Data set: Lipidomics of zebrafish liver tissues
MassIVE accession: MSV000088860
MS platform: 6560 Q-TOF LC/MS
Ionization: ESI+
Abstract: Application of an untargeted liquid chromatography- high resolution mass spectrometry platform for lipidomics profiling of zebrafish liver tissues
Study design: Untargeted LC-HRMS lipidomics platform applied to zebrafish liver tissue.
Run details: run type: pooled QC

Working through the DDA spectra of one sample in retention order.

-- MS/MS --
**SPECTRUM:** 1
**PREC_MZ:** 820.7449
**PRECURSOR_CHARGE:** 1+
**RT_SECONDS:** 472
285.244	76 <C20H31N+•>
469.377	57
522.461	54
523.477	475
536.542	97
547.474	266
548.471	110
549.486	210 <C35H65O4+>
550.484	53
551.503	157 <C35H67O4+>
573.478	84
575.506	160
611.364	50
820.740	999 <C51H98NO6+ (precursor)>
Result: [M+NH4]+ of TG 48:2, C51H94O6 (rule-based lipid annotation).

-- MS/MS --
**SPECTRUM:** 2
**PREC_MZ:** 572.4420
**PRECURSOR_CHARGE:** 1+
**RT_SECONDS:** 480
71.087	210
83.084	77
85.107	78
87.047	59
89.060	999 <C4H9O2+>
131.070	55 <C6H11O3+>
133.086	554 <C6H13O3+>
135.101	89 <C6H15O3+>
177.110	129
195.121	202
327.202	129
415.248	255
Result: Ion C28H62NO10+, likely [M+NH4]+ of C28H58O10; structure open. Estimated probability 0.94.
Ranked candidates for C28H58O10 [M+NH4]+: CCCCCCCCCCOCCOCCOCCOCCOCCOCCOCCOCCOCCO: 0.07; CCCCCCC(CCC)OCCOCCOCCOCCOCCOCCOCCOCCOCCO: 0.05; CCCCCCCCC(C)OCCOCCOCCOCCOCCOCCOCCOCCOCCO (in silico): 0.04; something else: 0.84

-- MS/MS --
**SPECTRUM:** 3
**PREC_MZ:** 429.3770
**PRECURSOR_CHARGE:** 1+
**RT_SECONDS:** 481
97.101	60 <C7H13+>
137.097	56
163.112	83 <C11H15O+>
165.090	342 <C10H13O2+>
175.113	57
177.092	72
179.178	105 <C13H23+>
205.124	68
219.139	45
295.169	47
329.282	81 <C23H37O+ loss of C6H12O>
341.009	43
359.291	53
429.373	999 <C29H49O2+ (precursor)>
Result: Composition C29H49O2+; not identified further. Estimated probability 0.99.

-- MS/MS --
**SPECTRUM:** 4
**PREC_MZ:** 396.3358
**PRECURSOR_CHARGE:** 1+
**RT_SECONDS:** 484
71.086	234 <C5H11+>
85.101	511 <C6H13+>
87.041	109
89.060	999 <C4H9O2+>
90.063	121
133.085	567 <C6H13O3+>
239.147	67
Result: Ion C20H46NO6+, likely [M+NH4]+ of C20H42O6; structure open. Estimated probability 0.95.
Ranked candidates for C20H42O6 [M+NH4]+: 2-[2-[2-[2-(2-decoxyethoxy)ethoxy]ethoxy]ethoxy]ethanol, CCCCCCCCCCOCCOCCOCCOCCOCCO: 0.52; CCCCC(C)CCCCOCCOCCOCCOCCOCCO: 0.06; CCCCCCC(C)CCOCCOCCOCCOCCOCCO: 0.05; CC(C)CCCCCCCOCCOCCOCCOCCOCCO: 0.04; CCCCCC(C)CCCOCCOCCOCCOCCOCCO: 0.04; something else: 0.29

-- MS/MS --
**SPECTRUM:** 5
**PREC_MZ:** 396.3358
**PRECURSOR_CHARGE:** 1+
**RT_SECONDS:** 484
71.086	267 <C5H11+>
73.063	100
85.100	135 <C6H13+>
87.042	115
89.059	999 <C4H9O2+>
124.978	44
133.085	738 <C6H13O3+>
151.091	42
177.110	55
195.119	69
221.135	47
239.148	959 <C10H23O6+ loss of C10H23N>
240.152	114
379.307	530
Result: Ion C20H46NO6+, likely [M+NH4]+ of C20H42O6; structure open. Likely class: Organooxygen compounds. Estimated probability 0.98.
Ranked candidates for C20H42O6 [M+NH4]+: 2-[2-[2-[2-(2-decoxyethoxy)ethoxy]ethoxy]ethoxy]ethanol, CCCCCCCCCCOCCOCCOCCOCCOCCO: 0.56; CCCCC(C)CCCCOCCOCCOCCOCCOCCO: 0.06; CCCCCC(CCC)COCCOCCOCCOCCOCCO: 0.04; something else: 0.34

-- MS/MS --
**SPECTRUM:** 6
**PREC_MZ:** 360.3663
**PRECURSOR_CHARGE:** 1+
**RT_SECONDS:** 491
65.039	55 <C5H5+>
73.063	69
91.054	999 <C7H7+>
92.058	82
133.102	38
268.299	796 <C18H38N+ loss of C7H8>
269.307	33
345.163	47
360.364	901 <C25H46N+ (precursor)>
Result: [M]+ of C25H46N: Cetalkonium, CCCCCCCCCCCCCCCC[N+](C)(C)Cc1ccccc1, or an isomer much like it. Likely class: Benzene and substituted derivatives. Estimated probability 0.95.
Ranked candidates for C25H46N [M]+: Cetalkonium, CCCCCCCCCCCCCCCC[N+](C)(C)Cc1ccccc1: 0.95; something else: 0.05

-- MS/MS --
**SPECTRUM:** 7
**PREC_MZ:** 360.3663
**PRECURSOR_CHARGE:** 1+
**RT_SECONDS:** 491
72.079	28
88.047	13
91.055	152 <C7H7+>
268.300	89 <C18H38N+ loss of C7H8>
360.363	999 <C25H46N+ (precursor)>
Result: Composition C25H46N+; not identified further. Estimated probability 1.00.

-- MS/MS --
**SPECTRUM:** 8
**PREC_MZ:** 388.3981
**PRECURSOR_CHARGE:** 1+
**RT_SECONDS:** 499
65.038	20
71.087	19
91.055	526 <C7H7+>
134.088	21
296.331	444 <C20H42N+ loss of C7H8>
297.335	65
388.393	999 <C27H50N+ (precursor)>
Result: [M]+ of C27H50N: N-Benzyldimethylstearyl ammonium, CCCCCCCCCCCCCCCCCC[N+](C)(C)Cc1ccccc1, or an isomer much like it. Likely class: Benzene and substituted derivatives. Estimated probability 0.96.
Ranked candidates for C27H50N [M]+: N-Benzyldimethylstearyl ammonium, CCCCCCCCCCCCCCCCCC[N+](C)(C)Cc1ccccc1: 0.96; something else: 0.04

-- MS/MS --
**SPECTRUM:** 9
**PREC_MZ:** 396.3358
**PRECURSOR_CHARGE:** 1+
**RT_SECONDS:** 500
71.086	208 <C5H11+>
85.103	127
89.060	999 <C4H9O2+>
133.084	73
195.122	43 <C8H19O5+>
195.147	53
239.145	30
336.101	31
Result: Ion C20H46NO6+, likely [M+NH4]+ of C20H42O6; structure open. Likely class: Organooxygen compounds. Estimated probability 0.95.
Ranked candidates for C20H42O6 [M+NH4]+: 2-[2-[2-[2-(2-decoxyethoxy)ethoxy]ethoxy]ethoxy]ethanol, CCCCCCCCCCOCCOCCOCCOCCOCCO: 0.14; CCCCCCCCC(C)OCCOCCOCCOCCOCCO: 0.13; CCCCCCC(C)CCOCCOCCOCCOCCOCCO: 0.04; CCCCCCCC(CC)OCCOCCOCCOCCOCCO: 0.03; something else: 0.66

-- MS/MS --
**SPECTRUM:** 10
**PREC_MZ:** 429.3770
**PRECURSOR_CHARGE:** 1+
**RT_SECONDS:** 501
71.086	130 <C5H11+>
81.070	49 <C6H9+>
159.116	52 <C12H15+>
163.110	77
165.091	999 <C10H13O2+>
166.093	58
177.090	93 <C11H13O2+>
177.125	39
201.128	72 <C14H17O+>
205.123	192
219.138	74 <C14H19O2+>
233.152	43
247.168	63 <C16H23O2+ loss of C13H26>
429.372	156 <C29H49O2+ (precursor)>
Result: Composition C29H49O2+; not identified further. Likely class: Prenol lipids. Estimated probability 0.99.
Ranked candidates: Cc1c(C)c2c(c(C)c1O)C=CC(C)(CCCC(C)CCCC(C)CCCC(C)C)O2 as [M+H]+: 0.12; Tocopherylquinone, CC1=C(C)C(=O)C(CCC(C)(O)CCCC(C)CCCC(C)CCCC(C)C)=C(C)C1=O as [M+H-H2O]+: 0.09; Cc1c(C)c2c(c(C)c1O)CCC(C)(CCCC(C)CCCC(C)CCCC(C)(C)O)O2 as [M+H-H2O]+: 0.04; 13-hydroxy-alpha-tocopherol, Cc1c(C)c2c(c(C)c1O)CCC(C)(CCCC(C)CCCC(C)CCCC(C)CO)O2 as [M+H-H2O]+: 0.03; something else: 0.72

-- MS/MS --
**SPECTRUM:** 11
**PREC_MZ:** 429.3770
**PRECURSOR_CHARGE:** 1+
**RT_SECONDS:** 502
69.071	26
71.086	31 <C5H11+>
81.070	42 <C6H9+>
82.073	39
83.086	42 <C6H11+>
109.101	46 <C8H13+>
121.098	28
160.087	27
163.112	48 <C11H15O+>
165.091	427 <C10H13O2+>
166.094	72
191.107	40 <C12H15O2+>
205.121	86 <C13H17O2+>
429.373	999 <C29H49O2+ (precursor)>
Result: Composition C29H49O2+; not identified further. Estimated probability 0.98.

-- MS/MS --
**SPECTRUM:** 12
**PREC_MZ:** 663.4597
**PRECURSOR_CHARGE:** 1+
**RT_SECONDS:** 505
267.211	48
327.074	42
439.207	56
495.267	612
496.264	72
551.329	999 <C34H48O4P+ loss of C8H16>
552.333	137
607.391	667 <C38H56O4P+ loss of C4H8>
608.392	129
663.456	343 <C42H64O4P+ (precursor)>
Result: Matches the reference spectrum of Tris(2,4-di-tert-butylphenyl)phosphate. Formula C42H63O4P, ion [M+H]+, structure CC(C)(C)c1ccc(OP(=O)(Oc2ccc(C(C)(C)C)cc2C(C)(C)C)Oc2ccc(C(C)(C)C)cc2C(C)(C)C)c(C(C)(C)C)c1. Compound class: Organic acids and derivatives / Organic phosphoric acids and derivatives.

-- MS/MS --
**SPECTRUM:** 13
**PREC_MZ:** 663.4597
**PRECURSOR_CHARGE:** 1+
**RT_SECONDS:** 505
195.101	30
425.249	25
439.209	27
495.266	121 <C30H40O4P+ loss of C12H24>
496.266	30
551.328	218 <C34H48O4P+ loss of C8H16>
552.326	28
607.390	585 <C38H56O4P+ loss of C4H8>
608.394	115
663.456	999 <C42H64O4P+ (precursor)>
Result: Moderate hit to Tris(2,4-di-tert-butylphenyl)phosphate, CC(C)(C)c1ccc(OP(=O)(Oc2ccc(C(C)(C)C)cc2C(C)(C)C)Oc2ccc(C(C)(C)C)cc2C(C)(C)C)c(C(C)(C)C)c1; C42H63O4P as [M+H]+. The formula is firmer than the structure.

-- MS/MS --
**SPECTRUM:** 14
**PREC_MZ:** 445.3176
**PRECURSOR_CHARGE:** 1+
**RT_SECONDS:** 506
71.083	20
72.041	60
83.084	132
109.101	24 <C8H13+>
120.091	24
137.095	38 <C9H13O+>
137.129	44
139.076	100 <C8H11O2+>
147.066	294 <C6H11O4+>
341.014	67
345.215	40
417.368	28
427.365	24
445.314	999 <C22H46NaO7+ (precursor)>
Result: Ion C22H46NaO7+, likely [M+Na]+ of C22H46O7; structure open. Another ion of the same compound would help confirm this. Estimated probability 0.90.

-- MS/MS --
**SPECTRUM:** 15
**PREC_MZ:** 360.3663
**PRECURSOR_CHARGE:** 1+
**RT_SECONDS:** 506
91.054	957 <C7H7+>
92.062	58
268.300	656 <C18H38N+ loss of C7H8>
269.304	67
360.363	999 <C25H46N+ (precursor)>
Result: [M]+ of C25H46N: Cetalkonium, CCCCCCCCCCCCCCCC[N+](C)(C)Cc1ccccc1, or an isomer much like it. Likely class: Benzene and substituted derivatives. Estimated probability 0.97.
Ranked candidates for C25H46N [M]+: Cetalkonium, CCCCCCCCCCCCCCCC[N+](C)(C)Cc1ccccc1: 0.97; something else: 0.03

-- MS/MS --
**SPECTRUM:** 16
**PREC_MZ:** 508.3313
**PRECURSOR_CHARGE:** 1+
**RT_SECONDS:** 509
73.065	841 <C4H9O+>
117.090	92
135.080	608 <C9H11O+>
161.097	58
173.095	61
175.113	53
191.103	103
209.116	999 <C12H17O3+>
210.116	117
249.148	61 <C15H21O3+>
251.163	457 <C15H23O3+>
252.175	62
281.176	67
313.250	65
Result: Ion C28H46NO7+, likely [M+NH4]+ of C28H42O7; structure open. Likely class: Benzene and substituted derivatives. Estimated probability 0.97.
Ranked candidates for C28H42O7 [M+NH4]+: COCC(C)OCC(O)COc1ccc(C(C)(C)c2ccc(OCC(O)COC(C)C)cc2)cc1 (in silico): 0.16; something else: 0.84

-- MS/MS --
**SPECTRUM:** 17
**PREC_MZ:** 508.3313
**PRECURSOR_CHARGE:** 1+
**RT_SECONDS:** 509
73.065	134 <C4H9O+>
75.046	49
85.100	117 <C6H13+>
135.082	69
161.095	90 <C11H13O+>
173.095	194 <C12H13O+>
203.142	43
204.148	62
209.117	999 <C12H17O3+>
229.151	42
251.164	563 <C15H23O3+>
252.165	59
281.173	228 <C16H25O4+>
Result: Ion C28H46NO7+, likely [M+NH4]+ of C28H42O7; structure open. Likely class: Benzene and substituted derivatives. Estimated probability 0.96.
Ranked candidates for C28H42O7 [M+NH4]+: COCC(C)OCC(O)COc1ccc(C(C)(C)c2ccc(OCC(O)COC(C)C)cc2)cc1 (in silico): 0.16; something else: 0.84

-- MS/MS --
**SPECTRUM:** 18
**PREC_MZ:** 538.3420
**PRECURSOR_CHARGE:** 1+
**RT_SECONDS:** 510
83.085	103 <C6H11+>
105.070	60 <C8H9+>
135.080	40 <C9H11O+>
173.095	97 <C12H13O+>
191.107	92 <C12H15O2+>
209.115	371
229.198	40
231.133	50
249.145	93
251.179	62 <C19H23+>
281.175	999 <C16H25O4+>
381.200	74
521.312	68
530.346	38
Result: Ion C29H48NO8+, likely [M+NH4]+ of C29H44O8; structure open. Estimated probability 0.92.
Ranked candidates for C29H44O8 [M+NH4]+: COCC(C)OCC(O)COc1ccc(C(C)(C)c2ccc(OCC(O)COC(C)COC)cc2)cc1 (in silico): 0.20; something else: 0.80

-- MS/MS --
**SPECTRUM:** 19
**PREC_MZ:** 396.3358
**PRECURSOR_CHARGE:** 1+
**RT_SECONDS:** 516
71.087	82
73.009	34
85.102	135 <C6H13+>
87.045	60 <C4H7O2+>
89.059	999 <C4H9O2+>
133.086	451 <C6H13O3+>
151.096	50 <C6H15O4+>
239.150	41
Result: Ion C20H46NO6+, likely [M+NH4]+ of C20H42O6; structure open. Estimated probability 0.96.
Ranked candidates for C20H42O6 [M+NH4]+: 2-[2-[2-[2-(2-decoxyethoxy)ethoxy]ethoxy]ethoxy]ethanol, CCCCCCCCCCOCCOCCOCCOCCOCCO: 0.14; CCCCCCCCC(C)OCCOCCOCCOCCOCCO: 0.13; CCCCCCC(C)CCOCCOCCOCCOCCOCCO: 0.04; CCCCCCCC(CC)OCCOCCOCCOCCOCCO: 0.03; something else: 0.66

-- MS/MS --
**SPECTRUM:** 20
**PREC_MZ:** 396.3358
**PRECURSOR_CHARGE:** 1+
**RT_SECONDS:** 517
71.085	191 <C5H11+>
85.101	34
89.059	497 <C4H9O2+>
101.059	33
133.085	558 <C6H13O3+>
177.112	52 <C8H17O4+>
195.122	54 <C8H19O5+>
239.148	999 <C10H23O6+ loss of C10H23N>
240.152	80
379.305	402 <C20H43O6+ loss of NH3>
Result: Ion C20H46NO6+, likely [M+NH4]+ of C20H42O6; structure open. Likely class: Organooxygen compounds. Estimated probability 0.99.
Ranked candidates for C20H42O6 [M+NH4]+: 2-[2-[2-[2-(2-decoxyethoxy)ethoxy]ethoxy]ethoxy]ethanol, CCCCCCCCCCOCCOCCOCCOCCOCCO: 0.56; CCCCC(C)CCCCOCCOCCOCCOCCOCCO: 0.06; CCCCCC(CCC)COCCOCCOCCOCCOCCO: 0.04; something else: 0.34

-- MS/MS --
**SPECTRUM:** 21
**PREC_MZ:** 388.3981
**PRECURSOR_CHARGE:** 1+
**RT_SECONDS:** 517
91.054	587 <C7H7+>
92.056	19
296.331	488 <C20H42N+ loss of C7H8>
297.339	20
388.394	999 <C27H50N+ (precursor)>
Result: [M]+ of C27H50N: N-Benzyldimethylstearyl ammonium, CCCCCCCCCCCCCCCCCC[N+](C)(C)Cc1ccccc1, or an isomer much like it. Estimated probability 0.96.
Ranked candidates for C27H50N [M]+: N-Benzyldimethylstearyl ammonium, CCCCCCCCCCCCCCCCCC[N+](C)(C)Cc1ccccc1: 0.96; something else: 0.04

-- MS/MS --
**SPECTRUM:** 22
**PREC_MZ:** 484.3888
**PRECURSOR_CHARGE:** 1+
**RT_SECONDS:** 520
71.085	290 <C5H11+>
73.065	234 <C4H9O+>
83.086	54 <C6H11+>
85.101	198 <C6H13+>
87.042	73
89.059	999 <C4H9O2+>
133.086	560 <C6H13O3+>
135.077	94
167.025	158
177.107	63
221.137	61 <C10H21O5+>
227.084	290
283.177	85
327.198	185
Result: Ion C24H54NO8+, likely [M+NH4]+ of C24H50O8; structure open. Likely class: Organooxygen compounds. Estimated probability 0.93.
Ranked candidates for C24H50O8 [M+NH4]+: CCCCCCCCCCOCCOCCOCCOCCOCCOCCOCCO: 0.30; CCCCCC(CCC)COCCOCCOCCOCCOCCOCCOCCO: 0.05; CCCCCCCCC(C)OCCOCCOCCOCCOCCOCCOCCO (in silico): 0.04; something else: 0.61

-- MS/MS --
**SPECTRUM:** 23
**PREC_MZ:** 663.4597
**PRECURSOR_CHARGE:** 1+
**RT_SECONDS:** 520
89.057	37
383.142	62
439.201	126
495.266	778 <C30H40O4P+ loss of C12H24>
496.270	67
551.328	999 <C34H48O4P+ loss of C8H16>
552.333	188
552.374	47
607.391	713 <C38H56O4P+ loss of C4H8>
608.393	178
663.456	294 <C42H64O4P+ (precursor)>
Result: [M+H]+, C42H63O4P, CC(C)(C)c1ccc(OP(=O)(Oc2ccc(C(C)(C)C)cc2C(C)(C)C)Oc2ccc(C(C)(C)C)cc2C(C)(C)C)c(C(C)(C)C)c1, Tris(2,4-di-tert-butylphenyl)phosphate [level 2]

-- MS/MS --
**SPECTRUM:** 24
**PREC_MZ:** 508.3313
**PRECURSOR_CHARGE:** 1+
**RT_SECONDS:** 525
73.063	99
76.077	77
88.111	56
135.081	204 <C9H11O+>
173.096	444 <C12H13O+>
175.110	64
203.143	100 <C14H19O+>
209.119	977 <C15H15N+•>
251.164	999 <C15H23O3+>
281.177	191
282.181	95
473.364	50
491.301	73
Result: Composition C28H46NO7+; not identified further. Likely class: Benzene and substituted derivatives. Estimated probability 0.98.

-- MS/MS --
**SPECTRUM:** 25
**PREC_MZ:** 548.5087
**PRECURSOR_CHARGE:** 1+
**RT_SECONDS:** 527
85.100	35
107.049	999 <C7H7O+>
149.060	403 <C9H9O2+>
163.112	104 <C11H15O+>
270.316	30
419.347	35
Result: [M+NH4]+ of C35H62O3: Irganox 1076, CCCCCCCCCCCCCCCCCCOC(=O)CCc1cc(C(C)(C)C)c(O)c(C(C)(C)C)c1, or an isomer much like it. Likely class: Fatty Acyls. Estimated probability 0.91.
Ranked candidates for C35H62O3 [M+NH4]+: Irganox 1076, CCCCCCCCCCCCCCCCCCOC(=O)CCc1cc(C(C)(C)C)c(O)c(C(C)(C)C)c1: 0.40; something else: 0.60

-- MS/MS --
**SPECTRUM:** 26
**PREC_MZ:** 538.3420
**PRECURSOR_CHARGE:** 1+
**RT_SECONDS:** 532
73.065	739 <C4H9O+>
74.068	152
135.080	996 <C9H11O+>
136.084	96
173.096	925 <C12H13O+>
209.117	347 <C12H17O3+>
249.148	69 <C15H21O3+>
281.175	999 <C16H25O4+>
282.179	310
305.161	75
Result: Ion C29H48NO8+, likely [M+NH4]+ of C29H44O8; structure open. Likely class: Benzene and substituted derivatives. Estimated probability 0.95.
Ranked candidates for C29H44O8 [M+NH4]+: COCC(C)OCC(O)COc1ccc(C(C)(C)c2ccc(OCC(O)COC(C)COC)cc2)cc1 (in silico): 0.19; something else: 0.81

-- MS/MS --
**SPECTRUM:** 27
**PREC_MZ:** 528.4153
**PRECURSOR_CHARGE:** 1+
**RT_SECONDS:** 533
71.086	80 <C5H11+>
83.085	57 <C6H11+>
87.043	59
89.059	999 <C4H9O2+>
97.028	56 <C5H5O2+>
107.051	73
131.070	99 <C6H11O3+>
133.085	769 <C6H13O3+>
147.042	92
177.112	112 <C8H17O4+>
235.169	85 <C15H23O2+>
273.239	57
371.228	114
372.230	53
Result: Ion C26H58NO9+, likely [M+NH4]+ of C26H54O9; structure open. Likely class: Organooxygen compounds. Estimated probability 0.95.
Ranked candidates for C26H54O9 [M+NH4]+: CCCCCCCCCCOCCOCCOCCOCCOCCOCCOCCOCCO: 0.09; CCCCCCC(CCC)OCCOCCOCCOCCOCCOCCOCCOCCO: 0.07; CCCCCCCCC(C)OCCOCCOCCOCCOCCOCCOCCOCCO (in silico): 0.04; something else: 0.80

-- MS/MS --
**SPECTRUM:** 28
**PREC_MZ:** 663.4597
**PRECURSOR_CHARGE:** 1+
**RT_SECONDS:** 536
83.084	51
383.141	75 <C22H24O4P+>
439.203	210 <C26H32O4P+>
495.266	872
496.271	179
551.329	999
552.332	122
607.391	933 <C38H56O4P+ loss of C4H8>
608.398	192
663.455	429 <C42H64O4P+ (precursor)>
Result: Neutral formula C42H63O4P ([M+H]+); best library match Tris(2,4-di-tert-butylphenyl)phosphate, SMILES CC(C)(C)c1ccc(OP(=O)(Oc2ccc(C(C)(C)C)cc2C(C)(C)C)Oc2ccc(C(C)(C)C)cc2C(C)(C)C)c(C(C)(C)C)c1. Belongs to Organic phosphoric acids and derivatives.

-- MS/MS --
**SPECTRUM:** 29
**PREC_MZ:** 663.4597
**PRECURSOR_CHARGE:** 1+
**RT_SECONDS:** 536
439.206	11
495.265	92 <C30H40O4P+ loss of C12H24>
551.328	193 <C34H48O4P+ loss of C8H16>
552.336	24
607.391	325 <C38H56O4P+ loss of C4H8>
608.392	38
663.455	999 <C42H64O4P+ (precursor)>
Result: Formula C42H63O4P, ion [M+H]+. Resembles Tris(2,4-di-tert-butylphenyl)phosphate (CC(C)(C)c1ccc(OP(=O)(Oc2ccc(C(C)(C)C)cc2C(C)(C)C)Oc2ccc(C(C)(C)C)cc2C(C)(C)C)c(C(C)(C)C)c1) but not peak for peak; possibly an isomer. Belongs to Organic acids and derivatives > Organic phosphoric acids and derivatives.

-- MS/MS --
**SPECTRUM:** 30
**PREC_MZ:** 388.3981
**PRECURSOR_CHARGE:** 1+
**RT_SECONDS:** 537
65.039	15
83.086	18 <C6H11+>
91.054	404 <C7H7+>
183.026	14
296.331	303 <C20H42N+ loss of C7H8>
297.332	53
388.394	999 <C27H50N+ (precursor)>
Result: [M]+ of C27H50N: N-Benzyldimethylstearyl ammonium, CCCCCCCCCCCCCCCCCC[N+](C)(C)Cc1ccccc1, or an isomer much like it. Estimated probability 0.96.
Ranked candidates for C27H50N [M]+: N-Benzyldimethylstearyl ammonium, CCCCCCCCCCCCCCCCCC[N+](C)(C)Cc1ccccc1: 0.96; something else: 0.04
